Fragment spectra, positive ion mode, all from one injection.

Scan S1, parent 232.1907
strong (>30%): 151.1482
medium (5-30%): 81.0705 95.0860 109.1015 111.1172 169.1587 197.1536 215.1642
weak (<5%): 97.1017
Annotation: The ion is C12H26NO3+. Estimated probability 1.00. Observed at 467 s.
Peak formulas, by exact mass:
  215.1642 C12H23O3+
  197.1536 C12H21O2+
  169.1587 C11H21O+
  151.1482 C11H19+
  111.1172 C8H15+
  109.1015 C8H13+
  97.1017 C7H13+
  95.0860 C7H11+
  81.0705 C6H9+

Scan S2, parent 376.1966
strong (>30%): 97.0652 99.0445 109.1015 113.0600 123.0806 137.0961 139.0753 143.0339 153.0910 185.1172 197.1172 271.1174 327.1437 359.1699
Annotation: The ion is C17H30NO8+. Estimated probability 1.00. Observed at 487 s.
Peak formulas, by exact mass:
  197.1172 C11H17O3+
  185.1172 C10H17O3+
  153.0910 C9H13O2+
  143.0339 C6H7O4+
  139.0753 C8H11O2+
  113.0600 C6H9O2+
  109.1015 C8H13+
  99.0445 C5H7O2+
  97.0652 C6H9O+

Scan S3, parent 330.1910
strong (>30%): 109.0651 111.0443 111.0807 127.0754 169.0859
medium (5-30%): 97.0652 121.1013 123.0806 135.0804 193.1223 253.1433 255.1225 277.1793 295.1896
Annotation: Ion C16H28NO6+, likely [M+NH4]+ of C16H24O6; structure open. Estimated probability 0.99. Observed at 464 s.
Peak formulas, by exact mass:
  253.1433 C14H21O4+
  193.1223 C12H17O2+
  169.0859 C9H13O3+
  127.0754 C7H11O2+
  111.0807 C7H11O+
  111.0443 C6H7O2+
  109.0651 C7H9O+
  97.0652 C6H9O+

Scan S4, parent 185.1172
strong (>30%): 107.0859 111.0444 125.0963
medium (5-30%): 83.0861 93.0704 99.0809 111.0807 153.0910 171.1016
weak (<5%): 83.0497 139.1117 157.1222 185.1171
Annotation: The ion is C10H17O3+. Estimated probability 0.99. Observed at 502 s.
Peak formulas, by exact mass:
  185.1171 C10H17O3+ precursor
  171.1016 C9H15O3+
  157.1222 C9H17O2+
  153.0910 C9H13O2+
  111.0807 C7H11O+
  111.0444 C6H7O2+
  107.0859 C8H11+
  99.0809 C6H11O+
  93.0704 C7H9+
  83.0861 C6H11+

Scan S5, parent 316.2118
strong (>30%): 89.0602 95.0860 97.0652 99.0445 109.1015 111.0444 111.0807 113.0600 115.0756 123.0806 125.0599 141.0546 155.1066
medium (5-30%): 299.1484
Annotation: Ion C16H30NO5+, likely [M+NH4]+ of C16H26O5; structure open. Estimated probability 0.95. Observed at 463 s.
Peak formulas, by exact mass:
  155.1066 C9H15O2+
  141.0546 C7H9O3+
  125.0599 C7H9O2+
  115.0756 C6H11O2+
  113.0600 C6H9O2+
  111.0807 C7H11O+
  111.0444 C6H7O2+
  109.1015 C8H13+
  99.0445 C5H7O2+
  97.0652 C6H9O+
  95.0860 C7H11+
  89.0602 C4H9O2+

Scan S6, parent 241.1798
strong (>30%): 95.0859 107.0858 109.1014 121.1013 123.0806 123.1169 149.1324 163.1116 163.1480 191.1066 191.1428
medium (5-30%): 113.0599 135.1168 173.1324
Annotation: Ion C14H25O3+, likely [M+H]+ of C14H24O3; structure open. Estimated probability 0.92. Observed at 472 s.
Chance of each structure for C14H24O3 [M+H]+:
  methyl (6E)-3-hydroxy-6,10-dimethylundeca-6,10-dienoate, C=C(C)CCC=C(C)CCC(O)CC(=O)OC 0.06
  other 0.94
Peak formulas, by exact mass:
  191.1428 C13H19O+
  173.1324 C13H17+
  163.1480 C12H19+
  163.1116 C11H15O+
  149.1324 C11H17+
  113.0599 C6H9O2+
  109.1014 C8H13+
  107.0858 C8H11+
  95.0859 C7H11+

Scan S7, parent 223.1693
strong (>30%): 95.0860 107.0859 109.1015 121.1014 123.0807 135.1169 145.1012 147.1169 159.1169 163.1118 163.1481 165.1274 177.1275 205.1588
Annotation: The ion is C14H23O2+. Estimated probability 1.00. Observed at 494 s.
Peak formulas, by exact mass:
  205.1588 C14H21O+
  177.1275 C12H17O+
  165.1274 C11H17O+
  163.1481 C12H19+
  163.1118 C11H15O+
  159.1169 C12H15+
  147.1169 C11H15+
  145.1012 C11H13+
  109.1015 C8H13+
  107.0859 C8H11+
  95.0860 C7H11+

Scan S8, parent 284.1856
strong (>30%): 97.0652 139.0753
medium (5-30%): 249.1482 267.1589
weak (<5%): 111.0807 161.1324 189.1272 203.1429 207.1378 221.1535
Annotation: Ion C15H26NO4+, likely [M+NH4]+ of C15H22O4; structure open. Estimated probability 0.99. Observed at 495 s.
Peak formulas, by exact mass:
  203.1429 C14H19O+
  139.0753 C8H11O2+
  97.0652 C6H9O+

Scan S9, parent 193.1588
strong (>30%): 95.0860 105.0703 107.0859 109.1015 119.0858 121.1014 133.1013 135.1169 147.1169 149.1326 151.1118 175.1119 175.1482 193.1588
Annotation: The ion is C13H21O+. Estimated probability 1.00. Observed at 477 s.
Peak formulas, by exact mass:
  193.1588 C13H21O+ precursor
  175.1482 C13H19+
  151.1118 C10H15O+
  149.1326 C11H17+
  147.1169 C11H15+
  119.0858 C9H11+
  109.1015 C8H13+
  107.0859 C8H11+
  105.0703 C8H9+
  95.0860 C7H11+

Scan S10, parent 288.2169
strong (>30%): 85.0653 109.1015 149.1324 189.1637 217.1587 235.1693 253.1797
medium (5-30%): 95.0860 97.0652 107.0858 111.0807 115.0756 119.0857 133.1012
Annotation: Ion C15H30NO4+, likely [M+NH4]+ of C15H26O4; structure open. Estimated probability 0.97. Observed at 464 s.
Peak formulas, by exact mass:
  253.1797 C15H25O3+
  235.1693 C15H23O2+
  217.1587 C15H21O+
  189.1637 C14H21+
  149.1324 C11H17+
  119.0857 C9H11+
  115.0756 C6H11O2+
  111.0807 C7H11O+
  109.1015 C8H13+
  107.0858 C8H11+
  97.0652 C6H9O+
  95.0860 C7H11+
  85.0653 C5H9O+

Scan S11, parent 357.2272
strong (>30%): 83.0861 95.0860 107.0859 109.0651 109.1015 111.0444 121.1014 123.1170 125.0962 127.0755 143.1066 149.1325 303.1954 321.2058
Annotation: The ion is C19H33O6+. Estimated probability 0.97. Observed at 479 s.
Peak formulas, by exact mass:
  303.1954 C19H27O3+
  149.1325 C11H17+
  143.1066 C8H15O2+
  127.0755 C7H11O2+
  111.0444 C6H7O2+
  109.1015 C8H13+
  109.0651 C7H9O+
  107.0859 C8H11+
  95.0860 C7H11+
  83.0861 C6H11+

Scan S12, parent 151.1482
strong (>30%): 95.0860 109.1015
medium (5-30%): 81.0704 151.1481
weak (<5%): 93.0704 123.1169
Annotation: The ion is C11H19+. Estimated probability 1.00. Observed at 466 s.
Peak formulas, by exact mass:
  151.1481 C11H19+ precursor
  109.1015 C8H13+
  95.0860 C7H11+
  81.0704 C6H9+

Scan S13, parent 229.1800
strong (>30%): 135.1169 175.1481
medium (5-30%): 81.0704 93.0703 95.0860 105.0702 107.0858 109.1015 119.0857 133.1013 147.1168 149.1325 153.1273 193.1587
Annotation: Ion C13H25O3+, likely [M+H]+ of C13H24O3; structure open. Estimated probability 0.94. Observed at 511 s.
Peak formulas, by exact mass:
  193.1587 C13H21O+
  175.1481 C13H19+
  153.1273 C10H17O+
  149.1325 C11H17+
  147.1168 C11H15+
  119.0857 C9H11+
  109.1015 C8H13+
  107.0858 C8H11+
  105.0702 C8H9+
  95.0860 C7H11+
  93.0703 C7H9+
  81.0704 C6H9+

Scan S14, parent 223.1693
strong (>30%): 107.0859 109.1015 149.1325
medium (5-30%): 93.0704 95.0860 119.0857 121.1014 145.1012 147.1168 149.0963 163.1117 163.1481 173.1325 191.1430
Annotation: The ion is C14H23O2+. Estimated probability 1.00. Observed at 471 s.
Peak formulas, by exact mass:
  191.1430 C13H19O+
  173.1325 C13H17+
  163.1481 C12H19+
  163.1117 C11H15O+
  149.1325 C11H17+
  149.0963 C10H13O+
  147.1168 C11H15+
  145.1012 C11H13+
  119.0857 C9H11+
  109.1015 C8H13+
  107.0859 C8H11+
  95.0860 C7H11+
  93.0704 C7H9+

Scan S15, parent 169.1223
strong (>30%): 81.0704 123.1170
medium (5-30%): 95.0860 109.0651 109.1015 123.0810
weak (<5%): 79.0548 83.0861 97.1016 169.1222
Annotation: Ion C10H17O2+, likely [M+H]+ of C10H16O2; structure open. Estimated probability 0.78. Observed at 489 s.
Chance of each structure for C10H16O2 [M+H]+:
  Chrysanthemic acid, CC(C)=CC1C(C(=O)O)C1(C)C 0.05
  CC1COC(=O)C2C(C)CCC12 0.05
  other 0.90
Peak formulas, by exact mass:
  169.1222 C10H17O2+ precursor
  109.1015 C8H13+
  109.0651 C7H9O+
  95.0860 C7H11+
  83.0861 C6H11+
  81.0704 C6H9+

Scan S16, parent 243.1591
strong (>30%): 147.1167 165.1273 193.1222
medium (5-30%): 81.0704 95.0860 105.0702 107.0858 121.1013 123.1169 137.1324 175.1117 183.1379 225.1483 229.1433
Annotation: Ion C13H23O4+, likely [M+H]+ of C13H22O4; structure open. Estimated probability 0.98. Observed at 498 s.
Peak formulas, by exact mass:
  229.1433 C12H21O4+
  225.1483 C13H21O3+
  193.1222 C12H17O2+
  183.1379 C11H19O2+
  175.1117 C12H15O+
  165.1273 C11H17O+
  147.1167 C11H15+
  137.1324 C10H17+
  107.0858 C8H11+
  105.0702 C8H9+
  95.0860 C7H11+
  81.0704 C6H9+

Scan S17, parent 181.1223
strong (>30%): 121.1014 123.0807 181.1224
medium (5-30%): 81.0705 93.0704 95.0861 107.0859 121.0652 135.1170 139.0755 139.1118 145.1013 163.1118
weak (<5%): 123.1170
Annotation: The ion is C11H17O2+. Estimated probability 1.00. Observed at 470 s.
Peak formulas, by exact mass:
  181.1224 C11H17O2+ precursor
  163.1118 C11H15O+
  145.1013 C11H13+
  139.1118 C9H15O+
  139.0755 C8H11O2+
  121.0652 C8H9O+
  107.0859 C8H11+
  95.0861 C7H11+
  93.0704 C7H9+
  81.0705 C6H9+

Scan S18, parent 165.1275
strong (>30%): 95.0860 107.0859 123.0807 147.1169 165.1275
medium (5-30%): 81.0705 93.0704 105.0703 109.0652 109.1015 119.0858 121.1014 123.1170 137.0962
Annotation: The ion is C11H17O+. Class: Organooxygen compounds. Estimated probability 1.00. Co-elutes with S16, which gives this ion as a fragment: possibly formed in the source. Observed at 496 s.
Peak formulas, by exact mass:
  165.1275 C11H17O+ precursor
  147.1169 C11H15+
  119.0858 C9H11+
  109.1015 C8H13+
  109.0652 C7H9O+
  107.0859 C8H11+
  105.0703 C8H9+
  95.0860 C7H11+
  93.0704 C7H9+
  81.0705 C6H9+

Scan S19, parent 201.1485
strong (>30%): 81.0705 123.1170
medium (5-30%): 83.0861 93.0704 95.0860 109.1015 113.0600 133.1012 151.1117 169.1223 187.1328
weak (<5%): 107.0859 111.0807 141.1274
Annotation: Ion C11H21O3+, likely [M+H]+ of C11H20O3; structure open. Estimated probability 0.94. Observed at 505 s.
Peak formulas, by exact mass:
  187.1328 C10H19O3+
  169.1223 C10H17O2+
  151.1117 C10H15O+
  141.1274 C9H17O+
  113.0600 C6H9O2+
  111.0807 C7H11O+
  109.1015 C8H13+
  107.0859 C8H11+
  95.0860 C7H11+
  93.0704 C7H9+
  83.0861 C6H11+
  81.0705 C6H9+

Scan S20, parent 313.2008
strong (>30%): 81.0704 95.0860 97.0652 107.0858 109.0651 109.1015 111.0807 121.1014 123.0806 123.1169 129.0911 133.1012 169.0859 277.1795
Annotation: The ion is C17H29O5+. Estimated probability 0.99. Observed at 480 s.
Peak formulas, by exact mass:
  169.0859 C9H13O3+
  129.0911 C7H13O2+
  111.0807 C7H11O+
  109.1015 C8H13+
  109.0651 C7H9O+
  107.0858 C8H11+
  97.0652 C6H9O+
  95.0860 C7H11+
  81.0704 C6H9+

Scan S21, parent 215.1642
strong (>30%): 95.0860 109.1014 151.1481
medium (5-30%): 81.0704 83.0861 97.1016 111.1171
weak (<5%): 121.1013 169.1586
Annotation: The ion is C12H23O3+. Estimated probability 1.00. Observed at 466 s.
Peak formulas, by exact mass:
  151.1481 C11H19+
  111.1171 C8H15+
  109.1014 C8H13+
  97.1016 C7H13+
  95.0860 C7H11+
  83.0861 C6H11+
  81.0704 C6H9+

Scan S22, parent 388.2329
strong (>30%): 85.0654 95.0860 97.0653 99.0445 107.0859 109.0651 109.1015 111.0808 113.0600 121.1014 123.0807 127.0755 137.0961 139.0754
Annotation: Best ion formula, uncertain: C19H34NO7+. Estimated probability 0.80. Observed at 478 s.
Peak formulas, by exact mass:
  139.0754 C8H11O2+
  127.0755 C7H11O2+
  113.0600 C6H9O2+
  111.0808 C7H11O+
  109.1015 C8H13+
  109.0651 C7H9O+
  107.0859 C8H11+
  99.0445 C5H7O2+
  97.0653 C6H9O+
  95.0860 C7H11+
  85.0654 C5H9O+

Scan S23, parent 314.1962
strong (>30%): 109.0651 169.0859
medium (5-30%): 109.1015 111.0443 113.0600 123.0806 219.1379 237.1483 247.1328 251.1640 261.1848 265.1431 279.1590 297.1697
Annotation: Ion C16H28NO5+, likely [M+NH4]+ of C16H24O5; structure open. Estimated probability 0.99. Observed at 485 s.
Peak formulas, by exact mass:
  297.1697 C16H25O5+
  279.1590 C16H23O4+
  251.1640 C15H23O3+
  247.1328 C15H19O3+
  237.1483 C14H21O3+
  219.1379 C14H19O2+
  169.0859 C9H13O3+
  113.0600 C6H9O2+
  111.0443 C6H7O2+
  109.1015 C8H13+
  109.0651 C7H9O+

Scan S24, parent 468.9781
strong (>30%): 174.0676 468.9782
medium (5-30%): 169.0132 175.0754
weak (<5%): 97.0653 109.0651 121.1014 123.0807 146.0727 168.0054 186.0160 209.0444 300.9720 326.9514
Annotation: Not annotated. Observed at 489 s.

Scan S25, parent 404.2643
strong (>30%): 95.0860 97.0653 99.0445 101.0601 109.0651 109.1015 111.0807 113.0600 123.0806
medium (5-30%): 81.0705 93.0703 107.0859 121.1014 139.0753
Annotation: Ion C20H38NO7+, likely [M+NH4]+ of C20H34O7; structure open. Estimated probability 0.94. Observed at 480 s.
Peak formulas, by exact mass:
  139.0753 C8H11O2+
  113.0600 C6H9O2+
  111.0807 C7H11O+
  109.1015 C8H13+
  109.0651 C7H9O+
  107.0859 C8H11+
  101.0601 C5H9O2+
  99.0445 C5H7O2+
  97.0653 C6H9O+
  95.0860 C7H11+
  93.0703 C7H9+
  81.0705 C6H9+

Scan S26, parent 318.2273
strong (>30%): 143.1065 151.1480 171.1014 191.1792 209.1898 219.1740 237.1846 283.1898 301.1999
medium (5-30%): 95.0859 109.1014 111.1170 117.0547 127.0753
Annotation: Ion C16H32NO5+, likely [M+NH4]+ of C16H28O5; structure open. Estimated probability 0.95. Observed at 482 s.
Peak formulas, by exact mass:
  219.1740 C15H23O+
  209.1898 C14H25O+
  191.1792 C14H23+
  171.1014 C9H15O3+
  151.1480 C11H19+
  143.1065 C8H15O2+
  127.0753 C7H11O2+
  117.0547 C5H9O3+
  111.1170 C8H15+
  109.1014 C8H13+
  95.0859 C7H11+

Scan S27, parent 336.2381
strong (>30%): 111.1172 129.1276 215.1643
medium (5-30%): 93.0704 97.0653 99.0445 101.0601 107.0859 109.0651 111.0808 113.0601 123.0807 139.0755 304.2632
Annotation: Ion C16H34NO6+, likely [M+NH4]+ of C16H30O6; structure open. Estimated probability 0.96. Observed at 492 s.
Peak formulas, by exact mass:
  215.1643 C12H23O3+
  139.0755 C8H11O2+
  129.1276 C8H17O+
  113.0601 C6H9O2+
  111.1172 C8H15+
  111.0808 C7H11O+
  109.0651 C7H9O+
  107.0859 C8H11+
  101.0601 C5H9O2+
  99.0445 C5H7O2+
  97.0653 C6H9O+
  93.0704 C7H9+

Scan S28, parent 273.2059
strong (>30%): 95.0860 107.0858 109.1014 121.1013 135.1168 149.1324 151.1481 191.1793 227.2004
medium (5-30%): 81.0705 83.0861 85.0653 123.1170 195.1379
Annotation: Ion C15H29O4+, likely [M+H]+ of C15H28O4; structure open. Estimated probability 0.96. Observed at 493 s.
Peak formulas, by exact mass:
  227.2004 C14H27O2+
  195.1379 C12H19O2+
  191.1793 C14H23+
  151.1481 C11H19+
  149.1324 C11H17+
  109.1014 C8H13+
  107.0858 C8H11+
  95.0860 C7H11+
  85.0653 C5H9O+
  83.0861 C6H11+
  81.0705 C6H9+

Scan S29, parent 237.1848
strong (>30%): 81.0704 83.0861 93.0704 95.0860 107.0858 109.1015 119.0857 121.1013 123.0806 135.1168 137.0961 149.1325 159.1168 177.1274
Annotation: The ion is C15H25O2+. Estimated probability 1.00. May be an in-source fragment of S26. Observed at 482 s.
Peak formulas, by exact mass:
  177.1274 C12H17O+
  159.1168 C12H15+
  149.1325 C11H17+
  119.0857 C9H11+
  109.1015 C8H13+
  107.0858 C8H11+
  95.0860 C7H11+
  93.0704 C7H9+
  83.0861 C6H11+
  81.0704 C6H9+

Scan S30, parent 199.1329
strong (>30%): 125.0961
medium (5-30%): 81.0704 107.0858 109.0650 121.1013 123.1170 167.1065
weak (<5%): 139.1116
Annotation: Ion C11H19O3+, likely [M+H]+ of C11H18O3; structure open. Estimated probability 0.91. Observed at 473 s.
Peak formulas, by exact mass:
  167.1065 C10H15O2+
  109.0650 C7H9O+
  107.0858 C8H11+
  81.0704 C6H9+

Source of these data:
Source given for the study: environmental samples
Mass spectrometer: Q Exactive
Study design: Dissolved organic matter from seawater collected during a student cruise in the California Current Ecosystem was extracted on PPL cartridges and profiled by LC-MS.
Extract: solid-phase extraction, PPL cartridge
Material: seawater dissolved organic matter
Setting: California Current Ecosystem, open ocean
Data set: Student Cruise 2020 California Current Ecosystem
